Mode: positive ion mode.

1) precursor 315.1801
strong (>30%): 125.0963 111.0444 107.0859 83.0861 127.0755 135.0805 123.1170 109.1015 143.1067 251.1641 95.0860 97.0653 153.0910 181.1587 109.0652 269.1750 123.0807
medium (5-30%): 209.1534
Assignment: Composition C16H27O6+; not identified further. Confidence 0.97. RT = 5.8 min.
Peak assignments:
83.0861 = C6H11+
95.0860 = C7H11+
97.0653 = C6H9O+
107.0859 = C8H11+
109.0652 = C7H9O+
109.1015 = C8H13+
111.0444 = C6H7O2+
127.0755 = C7H11O2+ (C9H16O4 lost)
135.0805 = C9H11O+ (C7H16O5 lost)
143.1067 = C8H15O2+ (C8H12O4 lost)
153.0910 = C9H13O2+ (C7H14O4 lost)
181.1587 = C12H21O+ (C4H6O5 lost)
209.1534 = C13H21O2+ (C3H6O4 lost)
251.1641 = C15H23O3+ (CH2O2 + H2O lost)
269.1750 = C15H25O4+ (CH2O2 lost)

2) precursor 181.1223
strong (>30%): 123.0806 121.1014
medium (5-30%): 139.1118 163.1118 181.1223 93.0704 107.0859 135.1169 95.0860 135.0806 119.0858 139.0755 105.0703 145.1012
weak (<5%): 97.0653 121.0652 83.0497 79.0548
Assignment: Composition C11H17O2+; not identified further. Possibly formed in the source. Confidence 1.00. RT = 5.5 min.
Peak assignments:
79.0548 = C6H7+ (C5H10O2 lost)
83.0497 = C5H7O+ (C6H10O lost)
93.0704 = C7H9+ (C4H8O2 lost)
95.0860 = C7H11+ (C4H6O2 lost)
97.0653 = C6H9O+ (C5H8O lost)
105.0703 = C8H9+ (C3H8O2 lost)
107.0859 = C8H11+ (C3H6O2 lost)
119.0858 = C9H11+ (C2H6O2 lost)
121.0652 = C8H9O+ (C3H8O lost)
135.0806 = C9H11O+ (C2H6O lost)
139.1118 = C9H15O+ (C2H2O lost)
145.1012 = C11H13+ (2 H2O lost)
163.1118 = C11H15O+ (H2O lost)
181.1223 = precursor

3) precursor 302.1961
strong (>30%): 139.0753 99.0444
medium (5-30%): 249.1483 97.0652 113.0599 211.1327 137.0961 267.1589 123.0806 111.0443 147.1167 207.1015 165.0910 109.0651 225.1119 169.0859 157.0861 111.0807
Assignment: Ion C15H28NO5+, likely [M+NH4]+ of C15H24O5; structure open. Confidence 1.00. RT = 5.6 min.
Ranked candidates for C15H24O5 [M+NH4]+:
Dihydroartemisinin, CC1CCC2C(C)C(O)OC3OC4(C)CCC1C32OO4 0.12
none of these 0.88
Peak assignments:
97.0652 = C6H9O+
99.0444 = C5H7O2+
109.0651 = C7H9O+ (C8H19NO4 lost)
111.0443 = C6H7O2+ (C9H21NO3 lost)
111.0807 = C7H11O+ (C8H17NO4 lost)
113.0599 = C6H9O2+ (C9H19NO3 lost)
157.0861 = C8H13O3+ (C7H15NO2 lost)
165.0910 = C10H13O2+ (C5H15NO3 lost)
169.0859 = C9H13O3+ (C6H15NO2 lost)
207.1015 = C12H15O3+ (C3H13NO2 lost)
211.1327 = C12H19O3+ (C3H9NO2 lost)
225.1119 = C12H17O4+ (C3H11NO lost)
249.1483 = C15H21O3+ (2 H2O + NH3 lost)
267.1589 = C15H23O4+ (H2O + NH3 lost)

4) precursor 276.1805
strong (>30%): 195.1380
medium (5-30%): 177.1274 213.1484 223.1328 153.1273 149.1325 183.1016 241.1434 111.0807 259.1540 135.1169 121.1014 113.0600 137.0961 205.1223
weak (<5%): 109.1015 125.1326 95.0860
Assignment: Ion C13H26NO5+, likely [M+NH4]+ of C13H22O5; structure open. Confidence 0.97. RT = 5.8 min.
Peak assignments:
95.0860 = C7H11+ (C6H15NO5 lost)
109.1015 = C8H13+ (C5H13NO5 lost)
111.0807 = C7H11O+ (C6H15NO4 lost)
113.0600 = C6H9O2+ (C7H17NO3 lost)
125.1326 = C9H17+ (C4H9NO5 lost)
149.1325 = C11H17+ (C2H9NO5 lost)
153.1273 = C10H17O+ (C3H9NO4 lost)
177.1274 = C12H17O+ (CH9NO4 lost)
183.1016 = C10H15O3+ (C3H11NO2 lost)
195.1380 = C12H19O2+ (CH7NO3 lost)
205.1223 = C13H17O2+ (H9NO3 lost)
213.1484 = C12H21O3+ (CH5NO2 lost)
223.1328 = C13H19O3+ (2 H2O + NH3 lost)
241.1434 = C13H21O4+ (H2O + NH3 lost)
259.1540 = C13H23O5+ (NH3 lost)

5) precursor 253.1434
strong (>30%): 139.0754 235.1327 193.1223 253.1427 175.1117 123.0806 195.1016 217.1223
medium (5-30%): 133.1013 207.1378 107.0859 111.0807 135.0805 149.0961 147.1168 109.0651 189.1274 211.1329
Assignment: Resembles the [M+H-H2O]+ spectrum of artemisinin (CC1CCC2C(C)C(=O)OC3OC4(C)CCC1C32OO4, m/z 265.1434); the precursor differs by -C. That gives C14H21O4+. The link is tentative. RT = 5.8 min.
Peak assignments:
107.0859 = C8H11+ (C6H10O4 lost)
109.0651 = C7H9O+ (C7H12O3 lost)
111.0807 = C7H11O+ (C7H10O3 lost)
135.0805 = C9H11O+ (C5H10O3 lost)
149.0961 = C10H13O+ (C4H8O3 lost)
175.1117 = C12H15O+ (C2H6O3 lost)
189.1274 = C13H17O+ (CH2O2 + H2O lost)
193.1223 = C12H17O2+ (C2H4O2 lost)
195.1016 = C11H15O3+ (C3H6O lost)
207.1378 = C13H19O2+ (CH2O2 lost)
217.1223 = C14H17O2+ (2 H2O lost)
235.1327 = C14H19O3+ (H2O lost)
253.1427 = precursor

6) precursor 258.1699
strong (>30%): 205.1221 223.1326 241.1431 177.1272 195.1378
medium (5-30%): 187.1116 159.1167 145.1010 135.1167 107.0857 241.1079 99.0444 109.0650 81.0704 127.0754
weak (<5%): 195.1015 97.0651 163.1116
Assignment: Ion C13H24NO4+, likely [M+NH4]+ of C13H20O4; structure open. Confidence 0.98. RT = 5.8 min.
Peak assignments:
81.0704 = C6H9+ (C7H15NO4 lost)
97.0651 = C6H9O+ (C7H15NO3 lost)
99.0444 = C5H7O2+ (C8H17NO2 lost)
107.0857 = C8H11+ (C5H13NO4 lost)
109.0650 = C7H9O+ (C6H15NO3 lost)
127.0754 = C7H11O2+ (C6H13NO2 lost)
145.1010 = C11H13+ (C2H11NO4 lost)
159.1167 = C12H15+ (CH9NO4 lost)
163.1116 = C11H15O+ (C2H9NO3 lost)
177.1272 = C12H17O+ (CH7NO3 lost)
187.1116 = C13H15O+ (H9NO3 lost)
195.1015 = C11H15O3+ (C2H9NO lost)
195.1378 = C12H19O2+ (CH5NO2 lost)
205.1221 = C13H17O2+ (2 H2O + NH3 lost)
223.1326 = C13H19O3+ (H2O + NH3 lost)

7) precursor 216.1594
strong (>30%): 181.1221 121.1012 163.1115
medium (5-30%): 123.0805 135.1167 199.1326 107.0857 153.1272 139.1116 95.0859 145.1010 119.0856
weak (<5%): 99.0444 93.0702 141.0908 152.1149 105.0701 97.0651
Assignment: Ion C11H22NO3+, likely [M+NH4]+ of C11H18O3; structure open. Confidence 0.98. RT = 5.6 min.
Ranked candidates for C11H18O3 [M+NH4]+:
5-(6-oxoheptyl)oxolan-2-one, CC(=O)CCCCCC1CCC(=O)O1 0.30
undecane-2,5,10-trione, CC(=O)CCCCC(=O)CCC(C)=O 0.12
CC(=O)CCCCC1OC(=O)CC1C (in silico) 0.04
none of these 0.54
Peak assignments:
93.0702 = C7H9+ (C4H13NO3 lost)
95.0859 = C7H11+ (C4H11NO3 lost)
99.0444 = C5H7O2+ (C6H15NO lost)
105.0701 = C8H9+ (C3H13NO3 lost)
107.0857 = C8H11+ (C3H11NO3 lost)
119.0856 = C9H11+ (C2H11NO3 lost)
139.1116 = C9H15O+ (C2H7NO2 lost)
141.0908 = C8H13O2+ (C3H9NO lost)
145.1010 = C11H13+ (H9NO3 lost)
153.1272 = C10H17O+ (CH5NO2 lost)
163.1115 = C11H15O+ (2 H2O + NH3 lost)
181.1221 = C11H17O2+ (H2O + NH3 lost)
199.1326 = C11H19O3+ (NH3 lost)

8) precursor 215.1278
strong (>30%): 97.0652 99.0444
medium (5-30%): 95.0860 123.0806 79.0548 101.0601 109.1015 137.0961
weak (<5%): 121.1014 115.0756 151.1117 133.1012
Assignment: Ion C11H19O4+, likely [M+H]+ of C11H18O4; structure open. Confidence 0.92. RT = 5.8 min.
Peak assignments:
79.0548 = C6H7+ (C5H12O4 lost)
95.0860 = C7H11+ (C4H8O4 lost)
97.0652 = C6H9O+ (C5H10O3 lost)
99.0444 = C5H7O2+ (C6H12O2 lost)
101.0601 = C5H9O2+ (C6H10O2 lost)
109.1015 = C8H13+ (C3H6O4 lost)

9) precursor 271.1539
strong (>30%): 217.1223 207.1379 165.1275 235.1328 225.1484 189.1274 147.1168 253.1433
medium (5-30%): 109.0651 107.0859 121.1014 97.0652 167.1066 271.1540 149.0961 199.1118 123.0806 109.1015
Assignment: Composition C14H23O5+; not identified further. Confidence 0.99. RT = 5.6 min.
Peak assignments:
97.0652 = C6H9O+ (C8H14O4 lost)
107.0859 = C8H11+ (C6H12O5 lost)
109.0651 = C7H9O+ (C7H14O4 lost)
109.1015 = C8H13+ (C6H10O5 lost)
149.0961 = C10H13O+ (C4H10O4 lost)
165.1275 = C11H17O+ (C3H6O4 lost)
167.1066 = C10H15O2+ (C4H8O3 lost)
189.1274 = C13H17O+ (CH6O4 lost)
199.1118 = C14H15O+ (H8O4 lost)
207.1379 = C13H19O2+ (CH2O2 + H2O lost)
217.1223 = C14H17O2+ (3 H2O lost)
225.1484 = C13H21O3+ (CH2O2 lost)
235.1328 = C14H19O3+ (2 H2O lost)
253.1433 = C14H21O4+ (H2O lost)
271.1540 = precursor

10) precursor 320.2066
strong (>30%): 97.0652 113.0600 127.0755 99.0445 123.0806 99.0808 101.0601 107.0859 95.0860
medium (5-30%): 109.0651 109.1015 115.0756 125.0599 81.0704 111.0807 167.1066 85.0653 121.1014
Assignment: Ion C15H30NO6+, likely [M+NH4]+ of C15H26O6; structure open. Confidence 0.94. RT = 5.8 min.
Ranked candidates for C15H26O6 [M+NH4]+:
CC1(C)OCC(C2OC(C)(C)OC2C2COC(C)(C)O2)O1 0.16
none of these 0.84
Peak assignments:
81.0704 = C6H9+
85.0653 = C5H9O+
95.0860 = C7H11+
97.0652 = C6H9O+
99.0445 = C5H7O2+
99.0808 = C6H11O+
101.0601 = C5H9O2+
107.0859 = C8H11+
109.0651 = C7H9O+
109.1015 = C8H13+
111.0807 = C7H11O+
113.0600 = C6H9O2+
115.0756 = C6H11O2+
125.0599 = C7H9O2+ (C8H21NO4 lost)
127.0755 = C7H11O2+ (C8H19NO4 lost)
167.1066 = C10H15O2+ (C5H15NO4 lost)

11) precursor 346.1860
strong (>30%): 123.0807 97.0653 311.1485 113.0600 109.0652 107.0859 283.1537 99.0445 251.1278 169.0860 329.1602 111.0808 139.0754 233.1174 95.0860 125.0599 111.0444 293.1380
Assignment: Ion C16H28NO7+, likely [M+NH4]+ of C16H24O7; structure open. Confidence 0.92. RT = 5.8 min.
Peak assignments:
95.0860 = C7H11+
97.0653 = C6H9O+
99.0445 = C5H7O2+
107.0859 = C8H11+
109.0652 = C7H9O+
111.0444 = C6H7O2+
111.0808 = C7H11O+
113.0600 = C6H9O2+
125.0599 = C7H9O2+
169.0860 = C9H13O3+ (C7H15NO4 lost)
233.1174 = C14H17O3+ (C2H11NO4 lost)
251.1278 = C14H19O4+ (C2H9NO3 lost)
329.1602 = C16H25O7+ (NH3 lost)

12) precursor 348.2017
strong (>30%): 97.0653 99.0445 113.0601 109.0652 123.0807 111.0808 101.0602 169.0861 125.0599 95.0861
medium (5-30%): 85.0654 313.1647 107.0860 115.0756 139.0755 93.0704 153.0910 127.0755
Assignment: Ion C16H30NO7+, likely [M+NH4]+ of C16H26O7; structure open. Confidence 0.88. RT = 5.4 min.
Peak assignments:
85.0654 = C5H9O+
93.0704 = C7H9+
95.0861 = C7H11+
97.0653 = C6H9O+
99.0445 = C5H7O2+
101.0602 = C5H9O2+
107.0860 = C8H11+
109.0652 = C7H9O+
111.0808 = C7H11O+
113.0601 = C6H9O2+
115.0756 = C6H11O2+
125.0599 = C7H9O2+
127.0755 = C7H11O2+
153.0910 = C9H13O2+ (C7H17NO5 lost)
169.0861 = C9H13O3+ (C7H17NO4 lost)
313.1647 = C16H25O6+ (H2O + NH3 lost)

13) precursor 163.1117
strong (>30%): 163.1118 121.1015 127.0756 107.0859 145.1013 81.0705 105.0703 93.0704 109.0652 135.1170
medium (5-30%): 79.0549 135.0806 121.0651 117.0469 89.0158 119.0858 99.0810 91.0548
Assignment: Composition C11H15O+; not identified further. Confidence 1.00. RT = 5.7 min.
Peak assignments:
79.0549 = C6H7+ (C5H8O lost)
81.0705 = C6H9+ (C5H6O lost)
91.0548 = C7H7+ (C4H8O lost)
93.0704 = C7H9+ (C4H6O lost)
99.0810 = C6H11O+ (C5H4 lost)
105.0703 = C8H9+ (C3H6O lost)
107.0859 = C8H11+ (C3H4O lost)
109.0652 = C7H9O+ (C4H6 lost)
119.0858 = C9H11+ (C2H4O lost)
121.0651 = C8H9O+ (C3H6 lost)
135.0806 = C9H11O+ (C2H4 lost)
145.1013 = C11H13+ (H2O lost)
163.1118 = precursor

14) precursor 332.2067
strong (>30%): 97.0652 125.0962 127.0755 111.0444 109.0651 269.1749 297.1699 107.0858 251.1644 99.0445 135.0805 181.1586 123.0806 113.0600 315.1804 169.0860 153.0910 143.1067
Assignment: Composition C16H30NO6+; not identified further. Confidence 0.98. RT = 5.8 min.
Peak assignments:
97.0652 = C6H9O+
99.0445 = C5H7O2+
107.0858 = C8H11+
109.0651 = C7H9O+
111.0444 = C6H7O2+
113.0600 = C6H9O2+
127.0755 = C7H11O2+
135.0805 = C9H11O+ (C7H19NO5 lost)
143.1067 = C8H15O2+ (C8H15NO4 lost)
153.0910 = C9H13O2+ (C7H17NO4 lost)
169.0860 = C9H13O3+ (C7H17NO3 lost)
181.1586 = C12H21O+ (C4H9NO5 lost)
251.1644 = C15H23O3+ (CH7NO3 lost)
269.1749 = C15H25O4+ (CH5NO2 lost)
297.1699 = C16H25O5+ (H2O + NH3 lost)
315.1804 = C16H27O6+ (NH3 lost)

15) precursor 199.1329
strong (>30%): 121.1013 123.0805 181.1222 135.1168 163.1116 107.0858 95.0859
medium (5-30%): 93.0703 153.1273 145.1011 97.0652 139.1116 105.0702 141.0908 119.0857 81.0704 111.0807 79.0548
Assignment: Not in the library, but it fragments like Loliolide (CC1(C)CC(O)CC2(C)OC(=O)C=C12) offset by +2.0157 = +H2. Formula C11H18O3, [M+H]+. The scaffold is a hypothesis. RT = 5.7 min.
Peak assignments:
79.0548 = C6H7+ (C5H12O3 lost)
81.0704 = C6H9+ (C5H10O3 lost)
93.0703 = C7H9+ (C4H10O3 lost)
95.0859 = C7H11+ (C4H8O3 lost)
97.0652 = C6H9O+ (C5H10O2 lost)
105.0702 = C8H9+ (C3H10O3 lost)
107.0858 = C8H11+ (C3H8O3 lost)
111.0807 = C7H11O+ (C4H8O2 lost)
119.0857 = C9H11+ (C2H8O3 lost)
139.1116 = C9H15O+ (C2H4O2 lost)
145.1011 = C11H13+ (3 H2O lost)
153.1273 = C10H17O+ (CH2O2 lost)
163.1116 = C11H15O+ (2 H2O lost)
181.1222 = C11H17O2+ (H2O lost)

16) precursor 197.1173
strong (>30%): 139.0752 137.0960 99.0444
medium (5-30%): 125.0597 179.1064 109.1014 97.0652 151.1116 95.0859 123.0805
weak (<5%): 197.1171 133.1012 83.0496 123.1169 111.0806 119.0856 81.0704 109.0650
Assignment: Composition C11H17O3+; not identified further. Confidence 1.00. RT = 5.7 min.
Peak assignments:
95.0859 = C7H11+ (C4H6O3 lost)
97.0652 = C6H9O+ (C5H8O2 lost)
99.0444 = C5H7O2+ (C6H10O lost)
109.1014 = C8H13+ (C3H4O3 lost)
125.0597 = C7H9O2+ (C4H8O lost)
151.1116 = C10H15O+ (CH2O2 lost)
179.1064 = C11H15O2+ (H2O lost)
197.1171 = precursor

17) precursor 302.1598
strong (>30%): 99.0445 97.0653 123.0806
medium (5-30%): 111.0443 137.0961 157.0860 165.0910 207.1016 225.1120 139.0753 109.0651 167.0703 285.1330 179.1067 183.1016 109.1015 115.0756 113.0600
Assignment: Ion C14H24NO6+, likely [M+NH4]+ of C14H20O6; structure open. Confidence 0.97. RT = 5.7 min.
Peak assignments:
97.0653 = C6H9O+
99.0445 = C5H7O2+
109.0651 = C7H9O+ (C7H15NO5 lost)
109.1015 = C8H13+ (C6H11NO6 lost)
111.0443 = C6H7O2+ (C8H17NO4 lost)
113.0600 = C6H9O2+ (C8H15NO4 lost)
115.0756 = C6H11O2+ (C8H13NO4 lost)
157.0860 = C8H13O3+ (C6H11NO3 lost)
165.0910 = C10H13O2+ (C4H11NO4 lost)
167.0703 = C9H11O3+ (C5H13NO3 lost)
179.1067 = C11H15O2+ (C3H9NO4 lost)
183.1016 = C10H15O3+ (C4H9NO3 lost)
207.1016 = C12H15O3+ (C2H9NO3 lost)
225.1120 = C12H17O4+ (C2H7NO2 lost)

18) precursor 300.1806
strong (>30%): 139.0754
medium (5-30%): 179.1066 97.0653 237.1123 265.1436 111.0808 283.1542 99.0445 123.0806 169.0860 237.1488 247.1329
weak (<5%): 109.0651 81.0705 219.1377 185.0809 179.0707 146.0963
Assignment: Composition C15H26NO5+; not identified further. Confidence 1.00. RT = 5.7 min.
Peak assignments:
81.0705 = C6H9+
97.0653 = C6H9O+
99.0445 = C5H7O2+
109.0651 = C7H9O+ (C8H17NO4 lost)
111.0808 = C7H11O+ (C8H15NO4 lost)
169.0860 = C9H13O3+ (C6H13NO2 lost)
179.1066 = C11H15O2+ (C4H11NO3 lost)
185.0809 = C9H13O4+ (C6H13NO lost)
219.1377 = C14H19O2+ (CH7NO3 lost)
237.1123 = C13H17O4+ (C2H9NO lost)
237.1488 = C14H21O3+ (CH5NO2 lost)
247.1329 = C15H19O3+ (2 H2O + NH3 lost)
265.1436 = C15H21O4+ (H2O + NH3 lost)
283.1542 = C15H23O5+ (NH3 lost)

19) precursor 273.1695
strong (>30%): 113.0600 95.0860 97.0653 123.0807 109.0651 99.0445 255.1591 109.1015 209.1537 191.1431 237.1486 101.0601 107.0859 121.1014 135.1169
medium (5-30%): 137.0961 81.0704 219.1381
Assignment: Ion C14H25O5+, likely [M+H]+ of C14H24O5; structure open. Confidence 0.81. RT = 5.8 min.
Peak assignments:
81.0704 = C6H9+ (C8H16O5 lost)
95.0860 = C7H11+ (C7H14O5 lost)
97.0653 = C6H9O+ (C8H16O4 lost)
99.0445 = C5H7O2+ (C9H18O3 lost)
101.0601 = C5H9O2+ (C9H16O3 lost)
107.0859 = C8H11+ (C6H14O5 lost)
109.0651 = C7H9O+ (C7H16O4 lost)
109.1015 = C8H13+ (C6H12O5 lost)
113.0600 = C6H9O2+ (C8H16O3 lost)
191.1431 = C13H19O+ (CH6O4 lost)
209.1537 = C13H21O2+ (CH2O2 + H2O lost)
219.1381 = C14H19O2+ (3 H2O lost)
237.1486 = C14H21O3+ (2 H2O lost)
255.1591 = C14H23O4+ (H2O lost)

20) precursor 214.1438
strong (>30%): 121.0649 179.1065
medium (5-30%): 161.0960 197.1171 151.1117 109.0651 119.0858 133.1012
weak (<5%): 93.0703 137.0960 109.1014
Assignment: Ion C11H20NO3+, likely [M+NH4]+ of C11H16O3; structure open. Confidence 0.99. RT = 5.5 min.
Peak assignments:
93.0703 = C7H9+ (C4H11NO3 lost)
109.0651 = C7H9O+ (C4H11NO2 lost)
119.0858 = C9H11+ (C2H9NO3 lost)
121.0649 = C8H9O+ (C3H11NO2 lost)
151.1117 = C10H15O+ (CH5NO2 lost)
161.0960 = C11H13O+ (2 H2O + NH3 lost)
179.1065 = C11H15O2+ (H2O + NH3 lost)
197.1171 = C11H17O3+ (NH3 lost)

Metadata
Source given for the study: environmental samples
Mass spectrometer: Q Exactive
Study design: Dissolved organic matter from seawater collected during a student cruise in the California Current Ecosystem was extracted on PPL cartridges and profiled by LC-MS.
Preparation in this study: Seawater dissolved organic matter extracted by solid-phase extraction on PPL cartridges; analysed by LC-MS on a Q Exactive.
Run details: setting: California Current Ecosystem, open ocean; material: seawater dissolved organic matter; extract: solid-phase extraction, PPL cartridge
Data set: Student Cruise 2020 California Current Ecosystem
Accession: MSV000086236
